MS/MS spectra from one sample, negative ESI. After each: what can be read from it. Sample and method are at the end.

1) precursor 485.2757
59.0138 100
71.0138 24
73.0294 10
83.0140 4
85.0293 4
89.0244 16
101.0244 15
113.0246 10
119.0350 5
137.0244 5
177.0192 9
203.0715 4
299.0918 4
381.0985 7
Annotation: The ion is best explained as C25H41O9-. Energy setting: 27.5.
Annotated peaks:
- 59.0138 = C2H3O2-
- 71.0138 = C3H3O2-
- 73.0294 = C3H5O2-
- 85.0293 = C4H5O2-
- 89.0244 = C3H5O3-
- 101.0244 = C4H5O3-
- 113.0246 = C5H5O3-
- 119.0350 = C4H7O4-
- 137.0244 = C7H5O3-
- 177.0192 = C9H5O4-
- 203.0715 = C12H11O3-

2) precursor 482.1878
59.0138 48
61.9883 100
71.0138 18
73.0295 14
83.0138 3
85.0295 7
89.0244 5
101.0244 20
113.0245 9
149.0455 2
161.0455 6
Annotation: The ion is best explained as C19H32NO13-. Energy setting: 27.5.
Annotated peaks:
- 59.0138 = C2H3O2-
- 71.0138 = C3H3O2-
- 73.0295 = C3H5O2-
- 85.0295 = C4H5O2-
- 89.0244 = C3H5O3-
- 101.0244 = C4H5O3-
- 113.0245 = C5H5O3-
- 161.0455 = C6H9O5-

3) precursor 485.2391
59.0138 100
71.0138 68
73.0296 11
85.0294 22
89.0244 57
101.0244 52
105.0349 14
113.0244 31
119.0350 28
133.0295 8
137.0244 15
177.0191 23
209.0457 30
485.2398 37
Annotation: The ion is C24H37O10-. Energy setting: 27.5.
Annotated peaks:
- 59.0138 = C2H3O2-
- 71.0138 = C3H3O2-
- 73.0296 = C3H5O2-
- 85.0294 = C4H5O2-
- 89.0244 = C3H5O3-
- 101.0244 = C4H5O3-
- 105.0349 = C7H5O-
- 113.0244 = C5H5O3-
- 119.0350 = C4H7O4-
- 133.0295 = C8H5O2-
- 137.0244 = C7H5O3-
- 177.0191 = C9H5O4-
- 209.0457 = C10H9O5-
- 485.2398 = C24H37O10- (precursor)

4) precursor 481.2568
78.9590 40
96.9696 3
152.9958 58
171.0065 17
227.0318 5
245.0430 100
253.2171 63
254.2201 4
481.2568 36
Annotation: Fragments are those of a lysophosphatidylglycerol. Mass fits LPG 16:1, C22H43O9P, as [M-H]-. Energy setting: 27.5.
Annotated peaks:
- 78.9590 = O3P-
- 152.9958 = C3H6O5P-
- 171.0065 = C3H8O6P-
- 245.0430 = C6H14O8P-
- 253.2171 = C16H29O2-
- 481.2568 = C22H42O9P- (precursor)

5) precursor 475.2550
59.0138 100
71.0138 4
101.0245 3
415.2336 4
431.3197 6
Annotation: Ion formula probably C23H39O10-. Energy setting: 27.5.
Annotated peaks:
- 59.0138 = C2H3O2-
- 415.2336 = C21H35O8-

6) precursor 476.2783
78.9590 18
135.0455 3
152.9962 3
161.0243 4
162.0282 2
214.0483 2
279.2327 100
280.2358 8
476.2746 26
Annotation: lysophosphatidylethanolamine; LPE 18:2; C23H44NO7P; [M-H]-. Energy setting: 27.5.
Annotated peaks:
- 78.9590 = O3P-
- 161.0243 = C9H5O3-
- 279.2327 = C18H31O2-
- 476.2746 = C23H43NO7P- (precursor)

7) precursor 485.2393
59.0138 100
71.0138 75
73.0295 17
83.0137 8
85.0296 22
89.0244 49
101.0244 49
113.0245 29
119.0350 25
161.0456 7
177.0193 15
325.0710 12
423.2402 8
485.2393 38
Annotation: The ion is C24H37O10-. Energy setting: 27.5.
Annotated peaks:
- 59.0138 = C2H3O2-
- 71.0138 = C3H3O2-
- 73.0295 = C3H5O2-
- 83.0137 = C4H3O2-
- 85.0296 = C4H5O2-
- 89.0244 = C3H5O3-
- 101.0244 = C4H5O3-
- 113.0245 = C5H5O3-
- 119.0350 = C4H7O4-
- 161.0456 = C6H9O5-
- 177.0193 = C9H5O4-
- 423.2402 = C23H35O7-
- 485.2393 = C24H37O10- (precursor)

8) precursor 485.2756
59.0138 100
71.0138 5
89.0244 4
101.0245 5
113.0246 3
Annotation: The ion is best explained as C25H41O9-. Energy setting: 27.5.
Annotated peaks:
- 59.0138 = C2H3O2-
- 71.0138 = C3H3O2-
- 89.0244 = C3H5O3-
- 101.0245 = C4H5O3-

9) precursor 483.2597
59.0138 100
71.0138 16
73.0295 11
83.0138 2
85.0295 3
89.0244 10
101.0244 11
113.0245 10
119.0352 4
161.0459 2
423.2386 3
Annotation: Likely formula C25H40O9 ([M-H]-, ion C25H39O9-). Energy setting: 27.5.
Annotated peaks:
- 59.0138 = C2H3O2-
- 71.0138 = C3H3O2-
- 73.0295 = C3H5O2-
- 89.0244 = C3H5O3-
- 101.0244 = C4H5O3-
- 113.0245 = C5H5O3-

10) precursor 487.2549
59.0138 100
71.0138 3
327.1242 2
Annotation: Ion formula probably C24H39O10-. Energy setting: 27.5.
Annotated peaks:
- 59.0138 = C2H3O2-

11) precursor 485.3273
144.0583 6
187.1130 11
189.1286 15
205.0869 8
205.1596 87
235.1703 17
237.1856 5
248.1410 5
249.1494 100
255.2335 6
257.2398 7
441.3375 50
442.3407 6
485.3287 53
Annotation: Likely formula C30H46O5 ([M-H]-, ion C30H45O5-). Class: Prenol lipids. Energy setting: 27.5.
Annotated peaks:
- 187.1130 = C13H15O-
- 189.1286 = C13H17O-
- 205.0869 = C12H13O3-
- 205.1596 = C14H21O-
- 235.1703 = C15H23O2-
- 249.1494 = C15H21O3-
- 255.2335 = C16H31O2-
- 441.3375 = C29H45O3-
- 485.3287 = C30H45O5- (precursor)

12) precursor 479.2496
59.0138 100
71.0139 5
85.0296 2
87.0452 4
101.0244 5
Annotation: The ion is C22H39O11-. Energy setting: 27.5.
Annotated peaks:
- 59.0138 = C2H3O2-
- 71.0139 = C3H3O2-
- 87.0452 = C4H7O2-
- 101.0244 = C4H5O3-

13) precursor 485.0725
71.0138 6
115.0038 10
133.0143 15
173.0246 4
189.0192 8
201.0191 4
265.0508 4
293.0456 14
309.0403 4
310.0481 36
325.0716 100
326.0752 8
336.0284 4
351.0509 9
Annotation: Likely formula C23H18O12 ([M-H]-, ion C23H17O12-). Energy setting: 27.5.
Annotated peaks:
- 71.0138 = C3H3O2-
- 115.0038 = C4H3O4-
- 133.0143 = C4H5O5-
- 293.0456 = C17H9O5-
- 309.0403 = C17H9O6-
- 310.0481 = C17H10O6-•
- 325.0716 = C18H13O6-
- 351.0509 = C19H11O7-

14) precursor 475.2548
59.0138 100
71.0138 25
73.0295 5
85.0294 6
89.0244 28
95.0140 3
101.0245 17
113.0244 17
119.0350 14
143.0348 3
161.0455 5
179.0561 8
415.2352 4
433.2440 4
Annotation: The ion is C23H39O10-. Energy setting: 27.5.
Annotated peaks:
- 59.0138 = C2H3O2-
- 71.0138 = C3H3O2-
- 73.0295 = C3H5O2-
- 85.0294 = C4H5O2-
- 89.0244 = C3H5O3-
- 101.0245 = C4H5O3-
- 113.0244 = C5H5O3-
- 119.0350 = C4H7O4-
- 161.0455 = C6H9O5-
- 179.0561 = C6H11O6-

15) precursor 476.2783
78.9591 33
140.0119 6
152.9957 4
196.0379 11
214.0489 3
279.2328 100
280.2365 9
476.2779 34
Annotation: lysophosphatidylethanolamine; LPE 18:2; C23H44NO7P; [M-H]-. Energy setting: 27.5.
Annotated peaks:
- 78.9591 = O3P-
- 140.0119 = C2H7NO4P-
- 196.0379 = C5H11NO5P-
- 279.2328 = C18H31O2-
- 476.2779 = C23H43NO7P- (precursor)

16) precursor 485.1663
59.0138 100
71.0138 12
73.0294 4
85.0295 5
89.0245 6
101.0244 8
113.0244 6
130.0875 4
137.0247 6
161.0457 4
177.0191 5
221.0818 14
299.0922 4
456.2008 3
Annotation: The ion is C22H29O12-. Energy setting: 27.5.
Annotated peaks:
- 59.0138 = C2H3O2-
- 71.0138 = C3H3O2-
- 73.0294 = C3H5O2-
- 85.0295 = C4H5O2-
- 89.0245 = C3H5O3-
- 101.0244 = C4H5O3-
- 113.0244 = C5H5O3-
- 137.0247 = C7H5O3-
- 177.0191 = C9H5O4-
- 221.0818 = C12H13O4-

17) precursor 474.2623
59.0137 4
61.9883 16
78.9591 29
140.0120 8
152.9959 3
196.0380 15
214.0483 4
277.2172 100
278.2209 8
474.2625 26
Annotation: Fragments are those of a lysophosphatidylethanolamine. Mass fits LPE 18:3, C23H42NO7P, as [M-H]-. Energy setting: 27.5.
Annotated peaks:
- 59.0137 = C2H3O2-
- 78.9591 = O3P-
- 140.0120 = C2H7NO4P-
- 196.0380 = C5H11NO5P-
- 277.2172 = C18H29O2-
- 474.2625 = C23H41NO7P- (precursor)

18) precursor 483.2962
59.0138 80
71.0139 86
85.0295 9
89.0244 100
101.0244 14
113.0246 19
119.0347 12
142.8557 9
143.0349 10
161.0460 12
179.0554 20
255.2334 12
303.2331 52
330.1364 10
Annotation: The ion is C26H43O8-. Class: Prenol lipids. Energy setting: 27.5.
Annotated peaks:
- 59.0138 = C2H3O2-
- 71.0139 = C3H3O2-
- 85.0295 = C4H5O2-
- 89.0244 = C3H5O3-
- 101.0244 = C4H5O3-
- 113.0246 = C5H5O3-
- 119.0347 = C4H7O4-
- 143.0349 = C6H7O4-
- 161.0460 = C6H9O5-
- 255.2334 = C16H31O2-
- 303.2331 = C20H31O2-

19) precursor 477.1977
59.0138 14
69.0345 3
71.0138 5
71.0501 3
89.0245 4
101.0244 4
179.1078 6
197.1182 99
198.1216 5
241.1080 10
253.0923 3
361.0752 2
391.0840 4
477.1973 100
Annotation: The ion is C21H33O12-. Energy setting: 27.5.
Annotated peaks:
- 59.0138 = C2H3O2-
- 71.0138 = C3H3O2-
- 101.0244 = C4H5O3-
- 179.1078 = C11H15O2-
- 197.1182 = C11H17O3-
- 241.1080 = C12H17O5-
- 477.1973 = C21H33O12- (precursor)

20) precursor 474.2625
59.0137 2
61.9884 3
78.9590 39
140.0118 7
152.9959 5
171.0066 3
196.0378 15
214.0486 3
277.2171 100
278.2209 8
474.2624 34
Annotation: Lipid: LPE 18:3 (C23H42NO7P, [M-H]-). Energy setting: 27.5.
Annotated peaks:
- 78.9590 = O3P-
- 140.0118 = C2H7NO4P-
- 152.9959 = C3H6O5P-
- 196.0378 = C5H11NO5P-
- 277.2171 = C18H29O2-
- 474.2624 = C23H41NO7P- (precursor)

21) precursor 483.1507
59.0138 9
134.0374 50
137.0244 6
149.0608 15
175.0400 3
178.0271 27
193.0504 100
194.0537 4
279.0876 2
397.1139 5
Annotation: Likely formula C22H28O12 ([M-H]-, ion C22H27O12-). Class: Cinnamic acids and derivatives. Energy setting: 27.5.
Annotated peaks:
- 59.0138 = C2H3O2-
- 134.0374 = C8H6O2-•
- 137.0244 = C7H5O3-
- 149.0608 = C9H9O2-
- 178.0271 = C9H6O4-•
- 193.0504 = C10H9O4-
- 397.1139 = C18H21O10-

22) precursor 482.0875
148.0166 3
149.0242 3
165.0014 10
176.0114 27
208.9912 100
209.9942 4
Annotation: No annotation. Energy setting: 27.5.

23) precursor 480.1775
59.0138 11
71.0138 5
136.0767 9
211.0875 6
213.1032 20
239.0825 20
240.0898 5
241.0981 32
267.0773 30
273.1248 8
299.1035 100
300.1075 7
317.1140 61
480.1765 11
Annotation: Likely formula C25H27N3O7 ([M-H]-, ion C25H26N3O7-). Energy setting: 27.5.
Annotated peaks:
- 59.0138 = C2H3O2-
- 71.0138 = C3H3O2-
- 136.0767 = C8H10NO-
- 211.0875 = C13H11N2O-
- 213.1032 = C13H13N2O-
- 239.0825 = C14H11N2O2-
- 241.0981 = C14H13N2O2-
- 267.0773 = C15H11N2O3-
- 273.1248 = C15H17N2O3-
- 299.1035 = C16H15N2O4-
- 480.1765 = C25H26N3O7- (precursor)

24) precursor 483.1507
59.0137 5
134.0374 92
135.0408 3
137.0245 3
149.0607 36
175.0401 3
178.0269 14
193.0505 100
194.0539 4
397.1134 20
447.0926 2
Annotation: Likely formula C22H28O12 ([M-H]-, ion C22H27O12-). Class: Cinnamic acids and derivatives. Energy setting: 27.5.
Annotated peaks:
- 59.0137 = C2H3O2-
- 134.0374 = C8H6O2-•
- 149.0607 = C9H9O2-
- 178.0269 = C9H6O4-•
- 193.0505 = C10H9O4-

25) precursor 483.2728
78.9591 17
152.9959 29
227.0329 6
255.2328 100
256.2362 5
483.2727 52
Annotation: lysophosphatidylglycerol; LPG 16:0; C22H45O9P; [M-H]-. Energy setting: 27.5.
Annotated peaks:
- 78.9591 = O3P-
- 152.9959 = C3H6O5P-
- 227.0329 = C6H12O7P-
- 255.2328 = C16H31O2-
- 483.2727 = C22H44O9P- (precursor)

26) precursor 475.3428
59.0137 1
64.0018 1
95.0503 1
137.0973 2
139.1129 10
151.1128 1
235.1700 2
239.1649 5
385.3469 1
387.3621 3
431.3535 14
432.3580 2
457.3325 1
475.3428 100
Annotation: Likely formula C29H48O5 ([M-H]-, ion C29H47O5-). Energy setting: 27.5.
Annotated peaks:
- 59.0137 = C2H3O2-
- 95.0503 = C6H7O-
- 137.0973 = C9H13O-
- 139.1129 = C9H15O-
- 235.1700 = C15H23O2-
- 239.1649 = C14H23O3-
- 431.3535 = C28H47O3-
- 457.3325 = C29H45O4-
- 475.3428 = C29H47O5- (precursor)
Ranked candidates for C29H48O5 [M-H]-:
- 0.07 CC(C)CCCC(C)C1CCC2C3C(C)CC(=O)C(C)(CC(CC(=O)O)C(=O)O)C3CCC12C
- 0.04 CC(C)CCCCCC(Cc1cc(C(C)(C)C)c(O)c(C(C)(C)C)c1)(C(=O)O)C(C)CC(=O)O
- 0.89 something else

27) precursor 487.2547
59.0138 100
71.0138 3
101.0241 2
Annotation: Ion formula probably C24H39O10-. Energy setting: 27.5.
Annotated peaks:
- 59.0138 = C2H3O2-

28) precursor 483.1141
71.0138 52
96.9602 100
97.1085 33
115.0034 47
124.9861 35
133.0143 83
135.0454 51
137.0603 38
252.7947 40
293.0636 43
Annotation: No confident match or formula. Energy setting: 27.5.

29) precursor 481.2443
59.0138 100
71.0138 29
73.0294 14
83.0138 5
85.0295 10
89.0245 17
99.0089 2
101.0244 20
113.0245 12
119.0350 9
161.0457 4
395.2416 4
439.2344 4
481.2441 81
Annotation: Likely formula C25H38O9 ([M-H]-, ion C25H37O9-). Energy setting: 27.5.
Annotated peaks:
- 59.0138 = C2H3O2-
- 71.0138 = C3H3O2-
- 73.0294 = C3H5O2-
- 83.0138 = C4H3O2-
- 85.0295 = C4H5O2-
- 89.0245 = C3H5O3-
- 101.0244 = C4H5O3-
- 113.0245 = C5H5O3-
- 119.0350 = C4H7O4-
- 161.0457 = C6H9O5-
- 481.2441 = C25H37O9- (precursor)
Ranked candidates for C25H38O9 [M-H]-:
- 0.14 Fraxinuacidoside, CC1=CC(C2=C(C)CCC(OC3OC(CO)C(O)C(O)C3O)C2(C)C)C(C=C(C)C(=O)O)OC1
- 0.07 2-Glucopyranosylatractyligenin, C=C1C2CCC3C4(C)CC(OC5OC(CO)C(O)C(O)C5O)CC(C(=O)O)C4CCC3(C2)C1O
- 0.79 something else

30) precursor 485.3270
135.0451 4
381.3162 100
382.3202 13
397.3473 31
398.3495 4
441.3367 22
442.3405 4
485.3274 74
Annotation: The ion is C30H45O5-. Energy setting: 27.5.
Annotated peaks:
- 381.3162 = C27H41O-
- 485.3274 = C30H45O5- (precursor)

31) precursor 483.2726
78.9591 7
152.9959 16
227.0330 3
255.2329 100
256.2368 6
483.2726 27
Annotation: LPG 16:0, C22H45O9P, [M-H]-; lysophosphatidylglycerol by its class-specific fragments. Energy setting: 27.5.
Annotated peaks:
- 78.9591 = O3P-
- 152.9959 = C3H6O5P-
- 255.2329 = C16H31O2-
- 483.2726 = C22H44O9P- (precursor)

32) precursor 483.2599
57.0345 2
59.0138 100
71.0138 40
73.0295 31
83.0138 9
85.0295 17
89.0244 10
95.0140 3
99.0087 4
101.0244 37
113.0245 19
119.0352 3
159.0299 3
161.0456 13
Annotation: Likely formula C25H40O9 ([M-H]-, ion C25H39O9-). Energy setting: 27.5.
Annotated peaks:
- 59.0138 = C2H3O2-
- 71.0138 = C3H3O2-
- 73.0295 = C3H5O2-
- 83.0138 = C4H3O2-
- 85.0295 = C4H5O2-
- 89.0244 = C3H5O3-
- 101.0244 = C4H5O3-
- 113.0245 = C5H5O3-
- 161.0456 = C6H9O5-

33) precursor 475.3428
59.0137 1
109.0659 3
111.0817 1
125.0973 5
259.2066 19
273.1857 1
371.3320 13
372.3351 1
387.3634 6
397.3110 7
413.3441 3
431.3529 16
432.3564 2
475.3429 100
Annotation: Likely formula C29H48O5 ([M-H]-, ion C29H47O5-). Energy setting: 27.5.
Annotated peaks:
- 59.0137 = C2H3O2-
- 109.0659 = C7H9O-
- 111.0817 = C7H11O-
- 125.0973 = C8H13O-
- 259.2066 = C18H27O-
- 273.1857 = C18H25O2-
- 371.3320 = C26H43O-
- 387.3634 = C27H47O-
- 397.3110 = C27H41O2-
- 413.3441 = C28H45O2-
- 431.3529 = C28H47O3-
- 475.3429 = C29H47O5- (precursor)
Ranked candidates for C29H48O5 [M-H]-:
- 0.11 CC(C)CCCC(C)C1CCC2C3C(C)CC(=O)C(C)(CC(CC(=O)O)C(=O)O)C3CCC12C
- 0.09 CC(C)C(CCC(C)C1(O)CCC2C3CCC4CCCCC4(C)C3CCC21C)(C(=O)O)C(=O)O
- 0.04 CCC(CCC(C(=O)O)C1CCC2C(CC(=O)O)C(C3(C)CCCCC3=O)CCC12C)C(C)C (in silico)
- 0.03 CC(C)C(CCC(C)C1CCC2C(CC(=O)O)C(C3(C)CCCCC3=O)CCC12C)CC(=O)O (in silico)
- 0.73 something else

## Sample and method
Study organism: Adiantum capillus-veneris
Instrument: Q Exactive
Data set: Reference metabolome of Adiantum capillus-veneris, several tissues, redundant spectra removed
